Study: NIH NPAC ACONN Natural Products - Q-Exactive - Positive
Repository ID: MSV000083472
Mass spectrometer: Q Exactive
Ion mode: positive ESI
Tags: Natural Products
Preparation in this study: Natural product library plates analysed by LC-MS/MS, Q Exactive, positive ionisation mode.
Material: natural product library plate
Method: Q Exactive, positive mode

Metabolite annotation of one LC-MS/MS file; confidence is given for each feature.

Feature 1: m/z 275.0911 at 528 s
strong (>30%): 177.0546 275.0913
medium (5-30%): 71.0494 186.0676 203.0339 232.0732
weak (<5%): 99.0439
Composition C15H15O5+; not identified further. Likely class: Coumarins and derivatives. (p = 0.98).
Fragment ions: 71.0494 C4H7O+ | 99.0439 C5H7O2+ | 177.0546 C10H9O3+ | 203.0339 C11H7O4+ | 275.0913 C15H15O5+ (precursor)

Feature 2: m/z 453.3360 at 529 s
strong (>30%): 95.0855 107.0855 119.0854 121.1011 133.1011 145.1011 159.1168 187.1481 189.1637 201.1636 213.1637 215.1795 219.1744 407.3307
Composition C30H45O3+; not identified further. Likely class: Prenol lipids. (p = 1.00).
Fragment ions: 95.0855 C7H11+ | 107.0855 C8H11+ | 119.0854 C9H11+ | 121.1011 C9H13+ | 133.1011 C10H13+ | 145.1011 C11H13+ | 159.1168 C12H15+ | 187.1481 C14H19+ | 189.1637 C14H21+ | 201.1636 C15H21+ | 213.1637 C16H21+ | 215.1795 C16H23+ | 219.1744 C15H23O+ | 407.3307 C29H43O+

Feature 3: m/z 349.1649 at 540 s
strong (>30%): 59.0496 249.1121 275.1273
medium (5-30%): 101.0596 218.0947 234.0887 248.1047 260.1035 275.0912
Ion formula probably C19H25O6+. (p = 0.66).
Fragment ions: 59.0496 C3H7O+ | 101.0596 C5H9O2+ | 234.0887 C13H14O4+• | 249.1121 C14H17O4+ | 275.0912 C15H15O5+ | 275.1273 C16H19O4+

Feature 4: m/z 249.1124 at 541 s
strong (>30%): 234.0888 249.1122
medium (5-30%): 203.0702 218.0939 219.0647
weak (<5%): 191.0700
Composition C14H17O4+; not identified further. (p = 0.98).
Fragment ions: 191.0700 C11H11O3+ | 203.0702 C12H11O3+ | 218.0939 C13H14O3+• | 219.0647 C12H11O4+ | 234.0888 C13H14O4+• | 249.1122 C14H17O4+ (precursor)

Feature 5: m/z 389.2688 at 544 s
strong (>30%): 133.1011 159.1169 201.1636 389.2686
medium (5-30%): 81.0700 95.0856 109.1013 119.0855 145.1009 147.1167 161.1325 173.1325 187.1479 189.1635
Composition C24H37O4+; not identified further. (p = 0.98).
Fragment ions: 81.0700 C6H9+ | 95.0856 C7H11+ | 109.1013 C8H13+ | 119.0855 C9H11+ | 133.1011 C10H13+ | 145.1009 C11H13+ | 147.1167 C11H15+ | 159.1169 C12H15+ | 161.1325 C12H17+ | 173.1325 C13H17+ | 187.1479 C14H19+ | 189.1635 C14H21+ | 201.1636 C15H21+ | 389.2686 C24H37O4+ (precursor)
